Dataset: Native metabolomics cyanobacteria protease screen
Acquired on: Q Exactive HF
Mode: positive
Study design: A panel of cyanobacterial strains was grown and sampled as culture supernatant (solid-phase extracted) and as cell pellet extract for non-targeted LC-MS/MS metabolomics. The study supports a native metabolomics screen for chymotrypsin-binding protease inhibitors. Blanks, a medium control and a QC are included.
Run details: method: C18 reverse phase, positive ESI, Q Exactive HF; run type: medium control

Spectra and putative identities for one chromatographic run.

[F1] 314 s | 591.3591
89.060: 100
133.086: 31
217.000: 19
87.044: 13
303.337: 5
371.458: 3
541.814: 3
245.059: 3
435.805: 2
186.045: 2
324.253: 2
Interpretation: C26H54O14, seen as [M+H]+; assigned to HO-PEG13-OH, OCCOCCOCCOCCOCCOCCOCCOCCOCCOCCOCCOCCOCCO. Likely class: Organooxygen compounds. Confidence 0.93.
Possible structures for C26H54O14 [M+H]+ (probability): HO-PEG13-OH, OCCOCCOCCOCCOCCOCCOCCOCCOCCOCCOCCOCCOCCO 0.93; other 0.07
Assigned peaks: 133.086 = C6H13O3+ from *CCOCCOCCO; 89.060 = C4H9O2+ from *CCOCCO; 87.044 = C4H7O2+

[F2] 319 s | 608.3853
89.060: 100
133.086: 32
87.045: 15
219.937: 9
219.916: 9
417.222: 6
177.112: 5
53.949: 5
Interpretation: C26H54O14, seen as [M+NH4]+; assigned to HO-PEG13-OH, OCCOCCOCCOCCOCCOCCOCCOCCOCCOCCOCCOCCOCCO. Likely class: Organooxygen compounds. Confidence 0.95.
Possible structures for C26H54O14 [M+NH4]+ (probability): HO-PEG13-OH, OCCOCCOCCOCCOCCOCCOCCOCCOCCOCCOCCOCCOCCO 0.95; other 0.05
Assigned peaks: 177.112 = C8H17O4+ from *CCOCCOCCOCCO; 133.086 = C6H13O3+ from *CCOCCOCCO; 89.060 = C4H9O2+ from *CCOCCO; 87.045 = C4H7O2+

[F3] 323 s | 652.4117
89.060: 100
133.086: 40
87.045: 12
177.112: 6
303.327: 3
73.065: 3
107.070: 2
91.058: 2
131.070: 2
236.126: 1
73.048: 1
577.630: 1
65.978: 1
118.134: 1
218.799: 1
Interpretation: Tentative: HO-PEG14-OH (C28H58O15, [M+NH4]+), OCCOCCOCCOCCOCCOCCOCCOCCOCCOCCOCCOCCOCCOCCO, or a close isomer.
Assigned peaks: 133.086 = C6H13O3+; 131.070 = C6H11O3+; 89.060 = C4H9O2+; 87.045 = C4H7O2+; 73.065 = C4H9O+

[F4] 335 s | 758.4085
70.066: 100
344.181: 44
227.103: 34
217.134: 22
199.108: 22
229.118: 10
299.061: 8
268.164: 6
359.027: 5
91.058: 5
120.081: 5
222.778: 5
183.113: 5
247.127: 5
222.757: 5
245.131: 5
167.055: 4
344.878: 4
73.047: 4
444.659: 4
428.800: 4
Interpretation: C37H56N7O10+; most likely C37H55N7O10 as [M+H]+. No structure assigned. Confidence 0.97.
Possible structures for C37H55N7O10 [M+H]+ (probability): CC(NC(=O)C(N)C(C)C)C(=O)N1CCCC1C(=O)NC(Cc1ccccc1)C(=O)N1CCCC1C(=O)NC(CCC(=O)O)C(=O)NC(C(=O)O)C(C)C (in silico) 0.19; other 0.81
Assigned peaks: 229.118 = C8H15N5O3+•; 227.103 = C10H15N2O4+; 217.134 = C13H17N2O+; 199.108 = C9H15N2O3+; 183.113 = C9H15N2O2+; 120.081 = C8H10N+; 70.066 = C4H8N+

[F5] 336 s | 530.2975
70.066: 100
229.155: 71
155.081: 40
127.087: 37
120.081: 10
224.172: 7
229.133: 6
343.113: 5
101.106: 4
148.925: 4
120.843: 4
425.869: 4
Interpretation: C27H40N5O6+; most likely C27H39N5O6 as [M+H]+. No structure assigned. Confidence 0.95.
Possible structures for C27H39N5O6 [M+H]+ (probability): CCC(C)C(NC(=O)C1CCCN1C(=O)C(Cc1ccccc1)NC(=O)C1CCCN1C(=O)CN)C(=O)O 0.49; CC(C)CC(NC(=O)C1CCCN1C(=O)C(Cc1ccccc1)NC(=O)C1CCCN1C(=O)CN)C(=O)O 0.21; other 0.30
Assigned peaks: 229.155 = C11H21N2O3+; 224.172 = C7H22N5O3+; 155.081 = C7H11N2O2+; 127.087 = C6H11N2O+; 120.081 = C8H10N+; 70.066 = C4H8N+

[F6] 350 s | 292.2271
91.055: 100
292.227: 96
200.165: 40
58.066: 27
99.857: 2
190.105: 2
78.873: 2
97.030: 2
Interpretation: C18H30NO2+; most likely C18H30NO2 as [M]+. No structure assigned. Confidence 0.92.
Possible structures for C18H30NO2 [M]+ (probability): C[N+](C)(CCCCCCCCC(=O)O)Cc1ccccc1 (in silico) 0.13; other 0.87
Assigned peaks: 292.227 = precursor; 200.165 = C11H22NO2+; 91.055 = C7H7+; 58.066 = C3H8N+

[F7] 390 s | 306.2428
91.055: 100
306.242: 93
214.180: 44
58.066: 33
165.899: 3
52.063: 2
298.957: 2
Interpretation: C19H32NO2+; most likely C19H32NO2 as [M]+. No structure assigned. Confidence 0.98.
Possible structures for C19H32NO2 [M]+ (probability): C[N+](C)(CCCCCCCCCC(=O)O)Cc1ccccc1 (in silico) 0.21; other 0.79
Assigned peaks: 306.242 = precursor; 91.055 = C7H7+; 58.066 = C3H8N+

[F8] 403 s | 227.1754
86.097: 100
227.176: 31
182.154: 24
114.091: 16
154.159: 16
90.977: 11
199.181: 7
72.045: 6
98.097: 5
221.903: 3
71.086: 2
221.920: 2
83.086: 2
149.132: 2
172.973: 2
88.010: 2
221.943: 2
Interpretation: C12H23N2O2+; most likely C12H22N2O2 as [M+H]+. No structure assigned. Likely class: Carboxylic acids and derivatives. Confidence 0.97.
Possible structures for C12H22N2O2 [M+H]+ (probability): Cyclo(L-leucyl-leucyl), CC(C)CC1NC(=O)C(CC(C)C)NC1=O 0.51; Cyclo-(Leu-Ile), CCC(C)C1N=C(O)C(CC(C)C)N=C1O 0.04; other 0.45
Assigned peaks: 227.176 = precursor; 199.181 = C11H23N2O+; 182.154 = C11H20NO+; 154.159 = C10H20N+; 114.091 = C6H12NO+; 98.097 = C6H12N+; 86.097 = C5H12N+; 72.045 = C3H6NO+

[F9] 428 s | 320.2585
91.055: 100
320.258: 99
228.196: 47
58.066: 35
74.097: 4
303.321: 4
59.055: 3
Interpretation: C20H34NO2+; most likely C20H34NO2 as [M]+. No structure assigned. Likely class: Benzene and substituted derivatives. Confidence 0.94.
Possible structures for C20H34NO2 [M]+ (probability): C[N+](C)(CCCCCCCCCCC(=O)O)Cc1ccccc1 (in silico) 0.17; other 0.83
Assigned peaks: 320.258 = precursor; 228.196 = C13H26NO2+; 91.055 = C7H7+; 74.097 = C4H12N+; 58.066 = C3H8N+

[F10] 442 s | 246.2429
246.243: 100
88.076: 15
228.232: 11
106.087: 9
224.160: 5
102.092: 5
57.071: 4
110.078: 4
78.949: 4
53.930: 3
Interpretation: The ion is C14H32NO2+. Confidence 1.00.
Assigned peaks: 246.243 = precursor; 228.232 = C14H30NO+; 57.071 = C4H9+

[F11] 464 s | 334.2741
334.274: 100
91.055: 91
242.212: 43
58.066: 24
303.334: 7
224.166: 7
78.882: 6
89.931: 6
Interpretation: C21H36NO2+; most likely C21H36NO2 as [M]+. No structure assigned. Confidence 0.97.
Possible structures for C21H36NO2 [M]+ (probability): C[N+](C)(CCCCCCCCCCCC(=O)O)Cc1ccccc1 (in silico) 0.20; other 0.80
Assigned peaks: 334.274 = precursor; 242.212 = C14H28NO2+; 91.055 = C7H7+; 58.066 = C3H8N+

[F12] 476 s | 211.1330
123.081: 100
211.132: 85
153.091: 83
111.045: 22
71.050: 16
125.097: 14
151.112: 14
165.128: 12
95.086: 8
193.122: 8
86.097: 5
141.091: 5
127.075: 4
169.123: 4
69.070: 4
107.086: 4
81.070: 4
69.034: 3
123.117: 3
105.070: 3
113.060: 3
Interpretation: The ion is C12H19O3+. Confidence 1.00.
Assigned peaks: 211.132 = precursor; 169.123 = C10H17O2+; 165.128 = C11H17O+; 153.091 = C9H13O2+; 151.112 = C10H15O+; 141.091 = C8H13O2+; 127.075 = C7H11O2+; 125.097 = C8H13O+; 123.081 = C8H11O+; 111.045 = C6H7O2+; 95.086 = C7H11+; 71.050 = C4H7O+; 69.070 = C5H9+

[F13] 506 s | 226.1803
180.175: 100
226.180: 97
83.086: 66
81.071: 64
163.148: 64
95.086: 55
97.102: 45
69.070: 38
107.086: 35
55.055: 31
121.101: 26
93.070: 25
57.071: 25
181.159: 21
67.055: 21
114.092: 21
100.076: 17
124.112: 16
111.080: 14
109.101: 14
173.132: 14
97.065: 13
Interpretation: The ion is C13H24NO2+. Confidence 1.00.
Possible structures (probability): 13-amino-13-oxotridecanoic acid, NC(=O)CCCCCCCCCCCC(=O)O as [M+H-H2O]+ (in silico) 0.09; azacyclotetradecane-2,14-dione, O=C1CCCCCCCCCCCC(=O)N1 as [M+H]+ 0.03; 12-(methylamino)-12-oxododecanoic acid, CNC(=O)CCCCCCCCCCC(=O)O as [M+H-H2O]+ 0.03; other 0.85
Assigned peaks: 226.180 = precursor; 181.159 = C12H21O+; 180.175 = C12H22N+; 163.148 = C12H19+; 124.112 = C8H14N+; 121.101 = C9H13+; 114.092 = C6H12NO+; 111.080 = C7H11O+; 109.101 = C8H13+; 107.086 = C8H11+; 100.076 = C5H10NO+; 97.102 = C7H13+; 97.065 = C6H9O+; 95.086 = C7H11+; 93.070 = C7H9+; 83.086 = C6H11+; 81.071 = C6H9+; 69.070 = C5H9+; 67.055 = C5H7+; 57.071 = C4H9+; 55.055 = C4H7+

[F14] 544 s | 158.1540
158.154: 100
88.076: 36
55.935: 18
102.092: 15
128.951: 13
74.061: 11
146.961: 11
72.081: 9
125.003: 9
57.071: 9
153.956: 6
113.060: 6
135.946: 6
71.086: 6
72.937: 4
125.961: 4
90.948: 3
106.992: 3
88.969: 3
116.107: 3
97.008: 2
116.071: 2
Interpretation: C9H20NO+; most likely C9H19NO as [M+H]+. No structure assigned. Confidence 0.98.
Possible structures for C9H19NO [M+H]+ (probability): Nonanamide, CCCCCCCCC(N)=O 0.41; other 0.59
Assigned peaks: 158.154 = precursor; 116.107 = C6H14NO+; 102.092 = C5H12NO+; 88.076 = C4H10NO+; 74.061 = C3H8NO+; 72.081 = C4H10N+; 71.086 = C5H11+; 57.071 = C4H9+

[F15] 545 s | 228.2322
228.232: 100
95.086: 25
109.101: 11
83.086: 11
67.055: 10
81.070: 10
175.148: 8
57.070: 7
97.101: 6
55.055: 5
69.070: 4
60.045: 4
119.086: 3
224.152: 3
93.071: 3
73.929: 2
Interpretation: C14H30NO+; most likely C14H29NO as [M+H]+. No structure assigned. Confidence 0.83.
Assigned peaks: 228.232 = precursor; 109.101 = C8H13+; 97.101 = C7H13+; 95.086 = C7H11+; 93.071 = C7H9+; 83.086 = C6H11+; 81.070 = C6H9+; 69.070 = C5H9+; 67.055 = C5H7+; 60.045 = C2H6NO+; 57.070 = C4H9+; 55.055 = C4H7+

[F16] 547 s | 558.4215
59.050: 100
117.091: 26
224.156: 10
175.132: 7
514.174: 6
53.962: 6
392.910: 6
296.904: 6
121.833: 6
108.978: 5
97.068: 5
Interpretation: The ion is C27H60NO10+. Another ion of the same compound would help confirm this. Confidence 0.96.
Assigned peaks: 224.156 = C17H20+•; 117.091 = C6H13O2+; 59.050 = C3H7O+

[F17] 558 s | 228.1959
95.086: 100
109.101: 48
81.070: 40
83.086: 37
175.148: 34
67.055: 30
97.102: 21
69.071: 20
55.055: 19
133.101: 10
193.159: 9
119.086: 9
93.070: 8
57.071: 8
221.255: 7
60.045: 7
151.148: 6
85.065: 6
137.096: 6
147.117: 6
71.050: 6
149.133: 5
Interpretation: The ion is C13H26NO2+. Confidence 1.00.
Assigned peaks: 193.159 = C13H21O+; 175.148 = C13H19+; 151.148 = C11H19+; 149.133 = C11H17+; 147.117 = C11H15+; 133.101 = C10H13+; 119.086 = C9H11+; 109.101 = C8H13+; 97.102 = C7H13+; 95.086 = C7H11+; 93.070 = C7H9+; 85.065 = C5H9O+; 83.086 = C6H11+; 81.070 = C6H9+; 71.050 = C4H7O+; 69.071 = C5H9+; 67.055 = C5H7+; 60.045 = C2H6NO+; 57.071 = C4H9+; 55.055 = C4H7+

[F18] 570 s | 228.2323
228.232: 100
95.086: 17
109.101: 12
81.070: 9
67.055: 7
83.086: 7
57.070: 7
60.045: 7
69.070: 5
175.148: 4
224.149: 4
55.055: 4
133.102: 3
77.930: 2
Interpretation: C14H30NO+; most likely C14H29NO as [M+H]+. No structure assigned. Confidence 0.82.
Assigned peaks: 228.232 = precursor; 109.101 = C8H13+; 95.086 = C7H11+; 83.086 = C6H11+; 81.070 = C6H9+; 69.070 = C5H9+; 67.055 = C5H7+; 60.045 = C2H6NO+; 57.070 = C4H9+; 55.055 = C4H7+

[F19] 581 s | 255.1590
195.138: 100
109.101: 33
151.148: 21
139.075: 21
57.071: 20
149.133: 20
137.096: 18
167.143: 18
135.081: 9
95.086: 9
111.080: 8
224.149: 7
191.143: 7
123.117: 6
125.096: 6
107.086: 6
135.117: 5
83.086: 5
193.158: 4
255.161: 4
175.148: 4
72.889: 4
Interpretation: C14H23O4+; most likely C14H22O4 as [M+H]+. No structure assigned. Confidence 0.91.
Assigned peaks: 255.161 = precursor; 195.138 = C12H19O2+; 193.158 = C13H21O+; 191.143 = C13H19O+; 167.143 = C11H19O+; 151.148 = C11H19+; 149.133 = C11H17+; 139.075 = C8H11O2+; 137.096 = C9H13O+; 135.117 = C10H15+; 135.081 = C9H11O+; 125.096 = C8H13O+; 123.117 = C9H15+; 111.080 = C7H11O+; 109.101 = C8H13+; 107.086 = C8H11+; 95.086 = C7H11+; 83.086 = C6H11+; 57.071 = C4H9+

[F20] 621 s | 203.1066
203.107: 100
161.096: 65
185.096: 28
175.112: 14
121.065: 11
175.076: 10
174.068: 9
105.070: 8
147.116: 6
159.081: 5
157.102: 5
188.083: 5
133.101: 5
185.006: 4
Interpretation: The ion is C13H15O2+. Confidence 0.97.
Assigned peaks: 203.107 = precursor; 185.096 = C13H13O+; 175.112 = C12H15O+; 175.076 = C11H11O2+; 174.068 = C11H10O2+•; 161.096 = C11H13O+; 159.081 = C11H11O+; 157.102 = C12H13+; 147.116 = C11H15+; 133.101 = C10H13+; 121.065 = C8H9O+; 105.070 = C8H9+

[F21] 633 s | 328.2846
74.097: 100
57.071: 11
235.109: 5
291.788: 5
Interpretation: The ion is C19H38NO3+. Confidence 1.00.
Assigned peaks: 74.097 = C4H12N+; 57.071 = C4H9+

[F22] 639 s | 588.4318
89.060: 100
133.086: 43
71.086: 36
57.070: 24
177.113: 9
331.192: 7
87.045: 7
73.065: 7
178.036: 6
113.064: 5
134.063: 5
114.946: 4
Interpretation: C28H62NO11+; most likely C28H58O11 as [M+NH4]+. No structure assigned. Confidence 0.98.
Possible structures for C28H58O11 [M+NH4]+ (probability): CCCCCCCCOCCOCCOCCOCCOCCOCCOCCOCCOCCOCCO 0.50; CCCCC(CC)COCCOCCOCCOCCOCCOCCOCCOCCOCCOCCO 0.06; other 0.44
Assigned peaks: 178.036 = C5H8NO6+; 177.113 = C8H17O4+; 133.086 = C6H13O3+; 89.060 = C4H9O2+; 87.045 = C4H7O2+; 73.065 = C4H9O+; 71.086 = C5H11+; 57.070 = C4H9+

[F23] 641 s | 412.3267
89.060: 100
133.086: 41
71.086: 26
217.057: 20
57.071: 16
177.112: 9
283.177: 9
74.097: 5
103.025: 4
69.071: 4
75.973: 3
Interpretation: C20H46NO7+; most likely C20H42O7 as [M+NH4]+. No structure assigned. Likely class: Organooxygen compounds. Confidence 0.97.
Possible structures for C20H42O7 [M+NH4]+ (probability): CCCCCCCCOCCOCCOCCOCCOCCOCCO 0.47; CCCCC(CC)COCCOCCOCCOCCOCCOCCO 0.04; other 0.49
Assigned peaks: 283.177 = C12H27O7+; 177.112 = C8H17O4+; 133.086 = C6H13O3+; 89.060 = C4H9O2+; 71.086 = C5H11+; 57.071 = C4H9+

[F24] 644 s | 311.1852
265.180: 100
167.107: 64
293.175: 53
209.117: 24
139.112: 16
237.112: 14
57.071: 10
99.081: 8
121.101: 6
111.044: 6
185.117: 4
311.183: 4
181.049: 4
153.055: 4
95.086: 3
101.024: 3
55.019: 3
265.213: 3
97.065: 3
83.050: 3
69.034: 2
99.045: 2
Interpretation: The ion is C17H27O5+. Another ion of the same compound would help confirm this. Confidence 0.96.
Assigned peaks: 311.183 = precursor; 265.180 = C16H25O3+; 237.112 = C13H17O4+; 209.117 = C12H17O3+; 185.117 = C10H17O3+; 167.107 = C10H15O2+; 139.112 = C9H15O+; 121.101 = C9H13+; 111.044 = C6H7O2+; 99.081 = C6H11O+; 57.071 = C4H9+

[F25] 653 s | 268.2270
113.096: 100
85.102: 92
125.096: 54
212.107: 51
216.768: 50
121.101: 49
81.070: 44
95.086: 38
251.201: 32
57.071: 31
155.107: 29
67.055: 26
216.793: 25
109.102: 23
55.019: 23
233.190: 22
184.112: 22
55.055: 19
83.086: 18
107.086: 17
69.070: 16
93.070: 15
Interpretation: The ion is C16H30NO2+. Confidence 0.99.
Assigned peaks: 251.201 = C16H27O2+; 233.190 = C16H25O+; 155.107 = C9H15O2+; 125.096 = C8H13O+; 121.101 = C9H13+; 113.096 = C7H13O+; 109.102 = C8H13+; 107.086 = C8H11+; 95.086 = C7H11+; 93.070 = C7H9+; 85.102 = C6H13+; 83.086 = C6H11+; 81.070 = C6H9+; 69.070 = C5H9+; 67.055 = C5H7+; 57.071 = C4H9+; 55.055 = C4H7+; 55.019 = C3H3O+
